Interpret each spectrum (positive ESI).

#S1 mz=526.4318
83.086 = 3
85.101 = 27 "C6H13+"
87.044 = 4
89.060 = 100
97.101 = 3
99.117 = 4 "C7H15+"
111.117 = 4 "C8H15+"
113.133 = 3
117.091 = 5 "C6H13O2+"
125.133 = 2
127.148 = 2
131.070 = 2
133.086 = 75
177.112 = 24
183.211 = 2
195.123 = 1
221.138 = 4
221.155 = 1
227.201 = 1
239.148 = 2
239.165 = 2
271.263 = 4
283.175 = 4 "C12H27O7+"
315.290 = 4
327.202 = 18 "C14H31O8+"
447.348 = 3
509.406 = 18 "C27H57O8+"
526.433 = 3 "C27H60NO8+ precursor"
Annotation: C27H60NO8+; most likely C27H56O8 as [M+NH4]+. No structure assigned. Likely class: Organooxygen compounds. Eluted at 653 s.
Chance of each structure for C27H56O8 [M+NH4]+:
  CCCCCCCCCCCCCOCCOCCOCCOCCOCCOCCOCCO 19%
  CCCCCCCCCCCC(C)OCCOCCOCCOCCOCCOCCOCCO (in silico) 10%
  something else 71%

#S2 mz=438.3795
83.086 = 3
85.101 = 30 "C6H13+"
87.044 = 1
89.060 = 100
97.101 = 3
99.117 = 3
107.070 = 2
111.117 = 3
113.133 = 3
117.091 = 2
125.133 = 2
127.148 = 2
133.086 = 71
151.097 = 5 "C6H15O4+"
177.112 = 15
183.211 = 1
195.123 = 5 "C8H19O5+"
221.139 = 2
239.149 = 43 "C10H23O6+"
271.264 = 2
315.290 = 2
377.327 = 1
421.353 = 35 "C23H49O6+"
Annotation: C23H52NO6+; most likely C23H48O6 as [M+NH4]+. No structure assigned. Eluted at 654 s.
Chance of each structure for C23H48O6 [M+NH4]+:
  2-[2-[2-[2-(2-tridecoxyethoxy)ethoxy]ethoxy]ethoxy]ethanol, CCCCCCCCCCCCCOCCOCCOCCOCCOCCO 30%
  something else 70%

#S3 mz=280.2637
81.070 = 87 "C6H9+"
83.086 = 58 "C6H11+"
93.070 = 22 "C7H9+"
95.086 = 100 "C7H11+"
97.065 = 15 "C6H9O+"
97.101 = 46 "C7H13+"
100.076 = 18 "C5H10NO+"
107.086 = 24 "C8H11+"
109.101 = 75 "C8H13+"
111.081 = 15 "C7H11O+"
111.117 = 14 "C8H15+"
114.092 = 20 "C6H12NO+"
119.086 = 17 "C9H11+"
121.101 = 32 "C9H13+"
123.117 = 39 "C9H15+"
128.107 = 15 "C7H14NO+"
133.101 = 27 "C10H13+"
135.117 = 29 "C10H15+"
137.133 = 19 "C10H17+"
147.117 = 24 "C11H15+"
149.133 = 28 "C11H17+"
151.148 = 15 "C11H19+"
161.133 = 23
163.148 = 23 "C12H19+"
175.148 = 16
245.227 = 65 "C18H29+"
263.237 = 100 "C18H31O+"
280.264 = 67 "C18H34NO+ precursor"
Annotation: Composition C18H34NO+; not identified further. Likely class: Fatty Acyls. Eluted at 655 s.

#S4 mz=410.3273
81.070 = 12 "C6H9+"
95.086 = 3
113.060 = 1
121.101 = 1
123.117 = 100 "C9H15+"
137.133 = 4
149.133 = 2
163.148 = 1
193.159 = 1
205.195 = 2
333.279 = 3
Annotation: Composition C24H44NO4+; not identified further. Eluted at 656 s.

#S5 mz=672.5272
81.070 = 3
85.101 = 5 "C6H13+"
87.044 = 3
89.060 = 14 "C4H9O2+"
93.070 = 3
95.085 = 3
97.101 = 5 "C7H13+"
99.081 = 5 "C6H11O+"
101.096 = 16 "C6H13O+"
109.101 = 3
115.075 = 6 "C6H11O2+"
115.112 = 63 "C7H15O+"
117.091 = 47 "C6H13O2+"
121.101 = 3
123.117 = 14 "C9H15+"
133.086 = 8 "C6H13O3+"
133.101 = 5 "C10H13+"
159.138 = 3
173.154 = 100 "C10H21O2+"
175.134 = 10 "C9H19O3+"
177.113 = 3
207.138 = 3
231.196 = 9 "C13H27O3+"
261.185 = 3
289.181 = 6 "C18H25O3+"
423.272 = 3
447.347 = 12
448.349 = 3
Annotation: C34H74NO11+; most likely C34H70O11 as [M+NH4]+. No structure assigned. Likely class: Organooxygen compounds. Eluted at 657 s.
Chance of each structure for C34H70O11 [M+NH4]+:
  CCCCOC(C)COC(C)COC(C)COC(C)COC(C)COC(C)COC(C)COC(C)COC(C)COC(C)CO 15%
  CCCCOCC(C)OCC(C)OCC(C)OCC(C)OCC(C)OCC(C)OCC(C)OCC(C)OCC(C)OCC(C)O (in silico) 12%
  something else 73%

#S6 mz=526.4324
83.086 = 3
85.101 = 18 "C6H13+"
87.044 = 4 "C4H7O2+"
89.060 = 100
95.086 = 3
97.065 = 2
99.117 = 2
109.101 = 3
111.117 = 2
117.091 = 2
121.101 = 7 "C9H13+"
123.117 = 3
133.086 = 72
139.112 = 25 "C9H15O+"
177.112 = 21
183.211 = 3
221.138 = 3
227.201 = 13 "C14H27O2+"
239.148 = 4
253.075 = 9
283.175 = 4 "C12H27O7+"
315.290 = 2
327.201 = 29 "C14H31O8+"
359.028 = 3
445.085 = 4
447.346 = 3
509.406 = 9 "C27H57O8+"
526.437 = 3 "C27H60NO8+ precursor"
Annotation: C27H60NO8+; most likely C27H56O8 as [M+NH4]+. No structure assigned. Likely class: Organooxygen compounds. Eluted at 659 s.
Chance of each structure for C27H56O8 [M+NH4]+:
  CCCCCCCCCCCCCOCCOCCOCCOCCOCCOCCOCCO 19%
  CCCCCCCCCCCC(C)OCCOCCOCCOCCOCCOCCOCCO (in silico) 10%
  something else 71%

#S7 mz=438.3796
81.070 = 3
83.086 = 3
85.101 = 20 "C6H13+"
89.060 = 100
95.086 = 3
97.065 = 3
97.101 = 3
107.070 = 2
109.101 = 4
111.117 = 3
113.096 = 3
113.132 = 2
121.101 = 2
123.117 = 7 "C9H15+"
133.086 = 73
135.117 = 2
151.097 = 6 "C6H15O4+"
177.112 = 12
183.211 = 2
185.117 = 2
195.123 = 5 "C8H19O5+"
227.201 = 3
239.149 = 60 "C10H23O6+"
277.216 = 6
309.244 = 2
385.311 = 2
420.368 = 3
421.353 = 17 "C23H49O6+"
Annotation: C23H52NO6+; most likely C23H48O6 as [M+NH4]+. No structure assigned. Eluted at 660 s.
Chance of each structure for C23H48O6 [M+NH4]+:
  2-[2-[2-[2-(2-tridecoxyethoxy)ethoxy]ethoxy]ethoxy]ethanol, CCCCCCCCCCCCCOCCOCCOCCOCCOCCO 30%
  something else 70%

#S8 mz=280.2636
81.070 = 90 "C6H9+"
83.086 = 50 "C6H11+"
91.054 = 15 "C7H7+"
93.070 = 23 "C7H9+"
95.086 = 100 "C7H11+"
97.065 = 13 "C6H9O+"
97.101 = 38 "C7H13+"
100.076 = 17 "C5H10NO+"
105.070 = 15 "C8H9+"
107.086 = 23 "C8H11+"
109.101 = 68 "C8H13+"
114.092 = 16 "C6H12NO+"
119.086 = 24 "C9H11+"
121.101 = 28 "C9H13+"
123.117 = 34 "C9H15+"
133.101 = 36 "C10H13+"
135.117 = 20 "C10H15+"
137.133 = 16 "C10H17+"
147.117 = 26 "C11H15+"
149.133 = 20 "C11H17+"
161.133 = 25
163.148 = 15 "C12H19+"
165.164 = 15 "C12H21+"
175.148 = 17
179.180 = 14 "C13H23+"
245.227 = 70 "C18H29+"
263.237 = 69 "C18H31O+"
280.263 = 50 "C18H34NO+ precursor"
Annotation: Composition C18H34NO+; not identified further. Likely class: Fatty Acyls. Eluted at 661 s.

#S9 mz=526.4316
83.086 = 3
85.101 = 17 "C6H13+"
87.044 = 4
89.060 = 100
97.101 = 4 "C7H13+"
99.117 = 2
107.070 = 2
111.117 = 3
113.133 = 1
117.091 = 5 "C6H13O2+"
125.133 = 2
127.148 = 1
130.086 = 1
131.070 = 1
133.086 = 62
177.112 = 20
183.211 = 2
221.138 = 3
227.237 = 3
239.149 = 2
271.263 = 7 "C17H35O2+"
283.175 = 3
315.289 = 5
327.201 = 11 "C14H31O8+"
447.347 = 3
465.379 = 1
509.405 = 13 "C27H57O8+"
526.431 = 1 "C27H60NO8+ precursor"
Annotation: C27H60NO8+; most likely C27H56O8 as [M+NH4]+. No structure assigned. Likely class: Organooxygen compounds. Eluted at 665 s.
Chance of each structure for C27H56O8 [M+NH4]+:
  CCCCCCCCCCCCCOCCOCCOCCOCCOCCOCCOCCO 19%
  CCCCCCCCCCCC(C)OCCOCCOCCOCCOCCOCCOCCO (in silico) 10%
  something else 71%

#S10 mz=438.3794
83.086 = 2
85.101 = 16 "C6H13+"
87.044 = 2
89.060 = 100
97.101 = 4
99.117 = 2
107.070 = 2
111.117 = 3
113.132 = 1
117.091 = 2
125.132 = 1
133.086 = 59
151.097 = 5 "C6H15O4+"
177.112 = 12
183.211 = 1
195.123 = 3
221.138 = 1
227.237 = 2
239.149 = 24 "C10H23O6+"
271.263 = 5
315.290 = 2
377.326 = 1
421.353 = 24 "C23H49O6+"
Annotation: C23H52NO6+; most likely C23H48O6 as [M+NH4]+. No structure assigned. Likely class: Organooxygen compounds. Eluted at 666 s.
Chance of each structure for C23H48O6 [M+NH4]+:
  2-[2-[2-[2-(2-tridecoxyethoxy)ethoxy]ethoxy]ethoxy]ethanol, CCCCCCCCCCCCCOCCOCCOCCOCCOCCO 30%
  something else 70%

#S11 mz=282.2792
81.070 = 39 "C6H9+"
83.086 = 67 "C6H11+"
85.101 = 12 "C6H13+"
86.060 = 11 "C4H8NO+"
93.070 = 17 "C7H9+"
95.086 = 44 "C7H11+"
97.065 = 20 "C6H9O+"
97.101 = 69 "C7H13+"
100.076 = 24 "C5H10NO+"
107.086 = 21 "C8H11+"
109.101 = 29 "C8H13+"
111.081 = 21 "C7H11O+"
111.117 = 34 "C8H15+"
114.091 = 27 "C6H12NO+"
121.101 = 33 "C9H13+"
123.117 = 14 "C9H15+"
125.096 = 15 "C8H13O+"
128.107 = 16 "C7H14NO+"
135.117 = 41 "C10H15+"
139.112 = 11 "C9H15O+"
142.123 = 9 "C8H16NO+"
149.133 = 28 "C11H17+"
163.148 = 16
177.164 = 10
191.180 = 9
247.242 = 48 "C18H31+"
265.253 = 39 "C18H33O+"
282.279 = 100 "C18H36NO+ precursor"
Annotation: Composition C18H36NO+; not identified further. Likely class: Fatty Acyls. Eluted at 672 s.

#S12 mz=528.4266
81.070 = 8 "C6H9+"
83.086 = 23 "C6H11+"
95.086 = 15 "C7H11+"
97.101 = 9 "C7H13+"
107.086 = 6 "C8H11+"
109.101 = 12 "C8H13+"
111.081 = 7 "C7H11O+"
123.117 = 12 "C9H15+"
133.101 = 7 "C10H13+"
135.117 = 8 "C10H15+"
137.133 = 6 "C10H17+"
143.107 = 9 "C8H15O2+"
149.133 = 7 "C11H17+"
151.112 = 7 "C10H15O+"
191.143 = 8 "C13H19O+"
249.222 = 9 "C17H29O+"
287.273 = 7 "C21H35+"
305.284 = 12 "C21H37O+"
387.363 = 35 "C27H47O+"
397.347 = 15 "C28H45O+"
405.373 = 14 "C27H49O2+"
415.358 = 100 "C28H47O2+"
433.368 = 88 "C28H49O3+"
443.353 = 16 "C29H47O3+"
447.388 = 16
461.364 = 12 "C29H49O4+"
465.394 = 25 "C29H53O4+"
475.379 = 8 "C30H51O4+"
Annotation: Composition C30H58NO6+; not identified further. Likely class: Fatty Acyls. Eluted at 673 s.

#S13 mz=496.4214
81.070 = 2
85.101 = 7 "C6H13+"
87.044 = 1
89.060 = 100
97.102 = 1
109.102 = 1
117.055 = 1
119.085 = 1
123.117 = 1
133.086 = 62
165.127 = 1
177.112 = 18
195.123 = 5 "C8H19O5+"
239.149 = 4
283.175 = 50 "C12H27O7+"
317.212 = 4
352.334 = 1
447.348 = 1
469.242 = 1
479.391 = 4
Annotation: C26H58NO7+; most likely C26H54O7 as [M+NH4]+. No structure assigned. Likely class: Organooxygen compounds. Eluted at 674 s.
Chance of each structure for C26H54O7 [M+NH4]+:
  3,6,9,12,15,18-Hexaoxadotriacontan-1-ol, CCCCCCCCCCCCCCOCCOCCOCCOCCOCCOCCO 30%
  CCCCCCCCCCCCC(C)OCCOCCOCCOCCOCCOCCO (in silico) 7%
  something else 63%

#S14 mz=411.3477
81.070 = 17 "C6H9+"
83.086 = 100 "C6H11+"
85.101 = 5 "C6H13+"
95.086 = 23 "C7H11+"
97.101 = 15 "C7H13+"
109.101 = 25 "C8H13+"
111.117 = 9 "C8H15+"
123.117 = 78 "C9H15+"
125.133 = 4
127.016 = 4
135.117 = 5 "C10H15+"
137.133 = 58 "C10H17+"
141.128 = 3
151.112 = 2
151.148 = 14 "C11H19+"
165.164 = 5 "C12H21+"
221.227 = 11 "C16H29+"
239.237 = 24 "C16H31O+"
249.258 = 4
263.273 = 8 "C19H35+"
267.232 = 20 "C17H31O2+"
283.263 = 3
309.279 = 2
319.336 = 23 "C23H43+"
329.321 = 6 "C24H41+"
347.331 = 17 "C24H43O+"
365.342 = 20 "C24H45O2+"
375.326 = 3
Annotation: C25H47O4+; most likely C25H46O4 as [M+H]+. No structure assigned. Eluted at 675 s.

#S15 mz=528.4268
81.070 = 6 "C6H9+"
83.086 = 18 "C6H11+"
95.086 = 14 "C7H11+"
97.101 = 8 "C7H13+"
107.086 = 7 "C8H11+"
109.101 = 14 "C8H13+"
111.080 = 6 "C7H11O+"
121.101 = 6 "C9H13+"
123.117 = 13 "C9H15+"
135.117 = 7 "C10H15+"
137.096 = 7 "C9H13O+"
149.133 = 8 "C11H17+"
151.112 = 9 "C10H15O+"
151.148 = 6 "C11H19+"
163.148 = 7 "C12H19+"
193.159 = 6 "C13H21O+"
219.211 = 6 "C16H27+"
245.227 = 8 "C18H29+"
249.222 = 11 "C17H29O+"
263.237 = 9 "C18H31O+"
289.253 = 11 "C20H33O+"
305.284 = 12 "C21H37O+"
387.362 = 35 "C27H47O+"
397.347 = 17 "C28H45O+"
405.373 = 15 "C27H49O2+"
415.357 = 91 "C28H47O2+"
433.368 = 100 "C28H49O3+"
465.394 = 25 "C29H53O4+"
Annotation: Composition C30H58NO6+; not identified further. Eluted at 679 s.

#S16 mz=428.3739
81.070 = 18 "C6H9+"
83.086 = 100 "C6H11+"
95.085 = 23 "C7H11+"
97.101 = 13 "C7H13+"
107.086 = 4
109.101 = 26 "C8H13+"
111.117 = 12 "C8H15+"
119.086 = 8 "C9H11+"
121.101 = 10 "C9H13+"
123.117 = 64 "C9H15+"
125.133 = 4
133.102 = 11 "C10H13+"
135.117 = 27 "C10H15+"
137.133 = 64 "C10H17+"
149.133 = 4
151.112 = 9 "C10H15O+"
151.149 = 4 "C11H19+"
221.226 = 7 "C16H29+"
239.237 = 19 "C16H31O+"
267.232 = 26 "C17H31O2+"
319.336 = 25 "C23H43+"
329.321 = 33 "C24H41+"
337.273 = 9
347.331 = 98 "C24H43O+"
365.342 = 67 "C24H45O2+"
375.327 = 12 "C25H43O2+"
379.320 = 12 "C24H43O3+"
411.348 = 19 "C25H47O4+"
Annotation: Composition C25H50NO4+; not identified further. Eluted at 682 s.

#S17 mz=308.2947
81.070 = 53 "C6H9+"
83.086 = 42 "C6H11+"
95.085 = 56 "C7H11+"
97.101 = 20 "C7H13+"
109.101 = 22 "C8H13+"
121.101 = 20 "C9H13+"
123.117 = 20 "C9H15+"
125.096 = 11 "C8H13O+"
128.107 = 16 "C7H14NO+"
135.117 = 12 "C10H15+"
147.117 = 16 "C11H15+"
161.133 = 17 "C12H17+"
177.186 = 10
194.069 = 11
273.257 = 52 "C20H33+"
291.269 = 47 "C20H35O+"
308.295 = 100 "C20H38NO+ precursor"
Annotation: Composition C20H38NO+; not identified further. Eluted at 684 s.

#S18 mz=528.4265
81.070 = 7 "C6H9+"
83.086 = 21 "C6H11+"
95.086 = 10 "C7H11+"
97.101 = 9 "C7H13+"
109.101 = 17 "C8H13+"
111.117 = 7 "C8H15+"
123.117 = 30 "C9H15+"
133.101 = 8 "C10H13+"
151.112 = 23 "C10H15O+"
183.138 = 13 "C11H19O2+"
191.143 = 14 "C13H19O+"
245.227 = 8 "C18H29+"
249.222 = 9 "C17H29O+"
263.238 = 7 "C18H31O+"
277.289 = 20 "C20H37+"
289.253 = 8 "C20H33O+"
305.284 = 10 "C21H37O+"
387.363 = 43 "C27H47O+"
397.347 = 23 "C28H45O+"
405.373 = 21 "C27H49O2+"
415.358 = 100 "C28H47O2+"
433.368 = 90 "C28H49O3+"
443.352 = 18 "C29H47O3+"
447.392 = 9
461.364 = 16 "C29H49O4+"
465.395 = 25 "C29H53O4+"
475.380 = 13 "C30H51O4+"
493.387 = 9
Annotation: Composition C30H58NO6+; not identified further. Eluted at 684 s.

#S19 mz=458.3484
81.070 = 6 "C6H9+"
83.086 = 3
95.086 = 6 "C7H11+"
97.101 = 4 "C7H13+"
107.086 = 3
109.101 = 5 "C8H13+"
111.117 = 3
121.101 = 3
123.117 = 3
127.076 = 3
135.117 = 4
143.071 = 3
235.243 = 5 "C17H31+"
263.237 = 3
275.273 = 19 "C20H35+"
285.258 = 3
293.284 = 20 "C20H37O+"
295.263 = 3
303.268 = 13
321.279 = 17 "C21H37O2+"
331.264 = 8 "C22H35O2+"
335.295 = 6 "C22H39O2+"
349.274 = 10 "C22H37O3+"
353.306 = 13 "C22H41O3+"
363.290 = 10 "C23H39O3+"
381.300 = 100 "C23H41O4+"
409.295 = 23 "C24H41O5+"
427.306 = 6 "C24H43O6+"
Annotation: C25H48NO6+; most likely C25H44O6 as [M+NH4]+. No structure assigned. Eluted at 685 s.

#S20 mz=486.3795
81.070 = 20 "C6H9+"
83.086 = 33 "C6H11+"
95.086 = 23 "C7H11+"
107.086 = 16 "C8H11+"
109.101 = 29 "C8H13+"
111.081 = 15 "C7H11O+"
111.117 = 34 "C8H15+"
113.060 = 70 "C6H9O2+"
121.101 = 17 "C9H13+"
123.117 = 26 "C9H15+"
135.117 = 56 "C10H15+"
141.091 = 14 "C8H13O2+"
151.112 = 34 "C10H15O+"
163.148 = 36 "C12H19+"
173.133 = 47 "C13H17+"
191.143 = 82 "C13H19O+"
201.128 = 16 "C14H17O+"
209.154 = 86 "C13H21O2+"
219.138 = 100 "C14H19O2+"
223.170 = 17 "C14H23O2+"
237.149 = 66 "C14H21O3+"
251.165 = 58 "C15H23O3+"
255.159 = 91 "C14H23O4+"
269.175 = 37 "C15H25O4+"
359.331 = 14 "C25H43O+"
377.344 = 17
387.327 = 20 "C26H43O2+"
405.337 = 59 "C26H45O3+"
Annotation: Composition C27H52NO6+; not identified further. Eluted at 688 s.

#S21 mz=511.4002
81.070 = 15 "C6H9+"
83.086 = 43 "C6H11+"
85.101 = 19 "C6H13+"
89.060 = 100
90.063 = 24
95.086 = 23 "C7H11+"
97.101 = 16 "C7H13+"
107.086 = 14 "C8H11+"
109.101 = 20 "C8H13+"
111.117 = 7 "C8H15+"
115.076 = 7 "C6H11O2+"
121.102 = 15 "C9H13+"
123.117 = 38 "C9H15+"
133.086 = 57
134.090 = 14
135.117 = 7 "C10H15+"
137.133 = 8 "C10H17+"
147.117 = 6 "C11H15+"
151.112 = 20 "C10H15O+"
157.123 = 18 "C9H17O2+"
177.112 = 14
183.139 = 13 "C11H19O2+"
283.175 = 20
284.178 = 18
387.362 = 26 "C27H47O+"
415.357 = 44 "C28H47O2+"
433.367 = 48 "C28H49O3+"
465.393 = 6
Annotation: C30H55O6+; most likely C30H54O6 as [M+H]+. No structure assigned. Eluted at 690 s.

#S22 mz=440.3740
81.070 = 21 "C6H9+"
83.086 = 100 "C6H11+"
95.086 = 48 "C7H11+"
97.101 = 57 "C7H13+"
109.101 = 53 "C8H13+"
111.117 = 67 "C8H15+"
113.060 = 36 "C6H9O2+"
121.101 = 20 "C9H13+"
123.117 = 49 "C9H15+"
135.117 = 24 "C10H15+"
137.133 = 36 "C10H17+"
151.112 = 19 "C10H15O+"
167.180 = 21 "C12H23+"
193.159 = 28 "C13H21O+"
193.196 = 20 "C14H25+"
219.211 = 23 "C16H27+"
221.154 = 22 "C14H21O2+"
221.226 = 30 "C16H29+"
235.242 = 57 "C17H31+"
263.237 = 25 "C18H31O+"
265.216 = 19 "C17H29O2+"
317.321 = 21 "C23H41+"
345.316 = 30 "C24H41O+"
355.300 = 24 "C25H39O+"
363.326 = 42 "C24H43O2+"
372.166 = 18
373.311 = 99 "C25H41O2+"
391.321 = 43 "C25H43O3+"
Annotation: Composition C26H50NO4+; not identified further. Eluted at 693 s.

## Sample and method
Source given for the study: environmental samples
MS platform: Q Exactive
Extract: solid-phase extraction (PPL)
Setting: coral reef, Moorea
Material: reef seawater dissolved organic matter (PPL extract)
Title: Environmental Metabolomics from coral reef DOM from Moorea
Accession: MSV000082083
